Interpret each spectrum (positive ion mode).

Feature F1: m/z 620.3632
m/z: 97.100 h: 11; m/z: 125.095 h: 22; m/z: 153.092 h: 22; m/z: 171.103 h: 22 annotation: C9H15O3+; m/z: 189.114 h: 39 annotation: C12H15NO+•; m/z: 227.128 h: 100 annotation: C12H19O4+; m/z: 235.098 h: 12 annotation: C13H15O4+; m/z: 379.214 h: 12; m/z: 397.221 h: 56 annotation: C21H33O7+; m/z: 398.227 h: 15; m/z: 413.979 h: 15; m/z: 415.233 h: 57 annotation: C21H35O8+; m/z: 416.236 h: 13; m/z: 455.983 h: 14; m/z: 475.998 h: 11; m/z: 540.005 h: 30; m/z: 558.018 h: 15; m/z: 567.317 h: 16 annotation: C30H47O10+ (2 H2O + NH3 lost)
Annotation: Composition C30H54NO12+; not identified further. tR 5.3 min.

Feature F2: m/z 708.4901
m/z: 89.060 h: 23 annotation: C4H9O2+; m/z: 121.065 h: 16 annotation: C8H9O+; m/z: 133.085 h: 59 annotation: C6H13O3+; m/z: 147.080 h: 20 annotation: C10H11O+; m/z: 149.097 h: 10 annotation: C10H13O+; m/z: 165.092 h: 27 annotation: C10H13O2+; m/z: 177.114 h: 28 annotation: C11H15NO+•; m/z: 191.109 h: 10; m/z: 209.116 h: 11 annotation: C12H17O3+; m/z: 233.190 h: 88 annotation: C16H25O+; m/z: 234.194 h: 20; m/z: 259.205 h: 19 annotation: C18H27O+; m/z: 277.217 h: 100 annotation: C18H29O2+; m/z: 278.220 h: 27; m/z: 321.244 h: 10 annotation: C20H33O3+; m/z: 691.459 h: 23 annotation: C36H67O12+ (NH3 lost); m/z: 692.465 h: 10; m/z: 708.488 h: 38 annotation: C36H70NO12+ precursor
Annotation: Composition C36H70NO12+; not identified further. tR 6.0 min.

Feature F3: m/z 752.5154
m/z: 89.059 h: 21 annotation: C4H9O2+; m/z: 133.086 h: 51 annotation: C6H13O3+; m/z: 147.081 h: 17 annotation: C10H11O+; m/z: 149.096 h: 16 annotation: C10H13O+; m/z: 165.090 h: 22 annotation: C10H13O2+; m/z: 175.098 h: 11; m/z: 177.113 h: 36 annotation: C8H17O4+; m/z: 191.108 h: 13; m/z: 221.140 h: 16 annotation: C10H21O5+; m/z: 233.190 h: 65 annotation: C16H25O+; m/z: 234.195 h: 22; m/z: 277.217 h: 100 annotation: C18H29O2+; m/z: 278.220 h: 34; m/z: 321.245 h: 17; m/z: 623.364 h: 11 annotation: C30H55O13+; m/z: 735.489 h: 27 annotation: C38H71O13+ (NH3 lost); m/z: 736.495 h: 12; m/z: 752.513 h: 49 annotation: C38H74NO13+ precursor
Annotation: Likely formula C38H70O13 ([M+NH4]+, ion C38H74NO13+). tR 6.0 min.
Possible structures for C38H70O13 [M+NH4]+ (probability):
0.48 CC(C)(C)CC(C)(C)c1ccc(OCCOCCOCCOCCOCCOCCOCCOCCOCCOCCOCCOCCO)cc1
0.12 CCCCCCCCc1ccc(OCCOCCOCCOCCOCCOCCOCCOCCOCCOCCOCCOCCO)cc1
0.40 none of these

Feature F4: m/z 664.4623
m/z: 89.059 h: 17 annotation: C4H9O2+; m/z: 121.066 h: 41 annotation: C8H9O+; m/z: 133.086 h: 80 annotation: C6H13O3+; m/z: 147.080 h: 19 annotation: C10H11O+; m/z: 149.097 h: 13 annotation: C10H13O+; m/z: 165.091 h: 46 annotation: C10H13O2+; m/z: 177.112 h: 23 annotation: C8H17O4+; m/z: 184.072 h: 22 annotation: C9H12O4+•; m/z: 191.106 h: 16 annotation: C12H15O2+; m/z: 209.116 h: 18 annotation: C12H17O3+; m/z: 233.191 h: 97 annotation: C16H25O+; m/z: 234.192 h: 21; m/z: 277.216 h: 100 annotation: C18H29O2+; m/z: 278.219 h: 30; m/z: 321.244 h: 21 annotation: C20H33O3+; m/z: 535.307 h: 11; m/z: 647.434 h: 37 annotation: C34H63O11+ (NH3 lost); m/z: 664.461 h: 25 annotation: C34H66NO11+ precursor
Annotation: Likely formula C34H62O11 ([M+NH4]+, ion C34H66NO11+). tR 6.0 min.
Possible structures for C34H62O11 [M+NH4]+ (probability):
0.47 Oxtoxynol-10, CC(C)(C)CC(C)(C)c1ccc(OCCOCCOCCOCCOCCOCCOCCOCCOCCOCCO)cc1
0.09 CCCCCCCCc1ccc(OCCOCCOCCOCCOCCOCCOCCOCCOCCOCCO)cc1
0.03 CCCCCC(C)(C)c1ccc(OCCOCCOCCOCCOCCOCCOCCOCCOCCOCCO)cc1
0.41 none of these

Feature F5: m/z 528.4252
m/z: 81.068 h: 7; m/z: 101.023 h: 7 annotation: C4H5O3+; m/z: 101.061 h: 10 annotation: C5H9O2+; m/z: 109.101 h: 9 annotation: C8H13+; m/z: 121.102 h: 9 annotation: C9H13+; m/z: 125.060 h: 8 annotation: C7H9O2+; m/z: 129.055 h: 12 annotation: C6H9O3+; m/z: 145.101 h: 8 annotation: C11H13+; m/z: 149.097 h: 31 annotation: C10H13O+; m/z: 163.111 h: 14 annotation: C11H15O+; m/z: 167.107 h: 33 annotation: C10H15O2+; m/z: 181.123 h: 9 annotation: C11H17O2+; m/z: 191.108 h: 19 annotation: C12H15O2+; m/z: 197.118 h: 8 annotation: C11H17O3+; m/z: 209.117 h: 100 annotation: C12H17O3+; m/z: 210.120 h: 11; m/z: 493.390 h: 36 annotation: C30H53O5+ (H2O + NH3 lost); m/z: 494.391 h: 14
Annotation: Likely formula C30H54O6 ([M+NH4]+, ion C30H58NO6+). tR 8.5 min.

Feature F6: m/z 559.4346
m/z: 105.072 h: 3; m/z: 112.086 h: 6; m/z: 121.101 h: 3; m/z: 125.022 h: 3; m/z: 133.103 h: 5; m/z: 159.116 h: 4 annotation: C12H15+; m/z: 268.265 h: 3; m/z: 269.248 h: 5 annotation: C17H33O2+; m/z: 273.146 h: 5; m/z: 275.163 h: 100 annotation: C17H23O3+; m/z: 276.166 h: 21; m/z: 277.144 h: 4 annotation: C16H21O4+; m/z: 277.174 h: 4; m/z: 278.179 h: 3; m/z: 515.326 h: 5; m/z: 557.415 h: 8; m/z: 557.492 h: 3; m/z: 559.434 h: 12 annotation: C35H59O5+ precursor
Annotation: Composition C35H59O5+; not identified further. tR 9.1 min.

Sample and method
Source: Homo sapiens
Acquired on: maXis
Side: Right
Extract: methanol 100%
Material: hand skin swab
Treatment: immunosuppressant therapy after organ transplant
Time: lab visit
Method: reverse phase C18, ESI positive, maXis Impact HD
Clinical group: transplant recipients, chronic illness
Dataset: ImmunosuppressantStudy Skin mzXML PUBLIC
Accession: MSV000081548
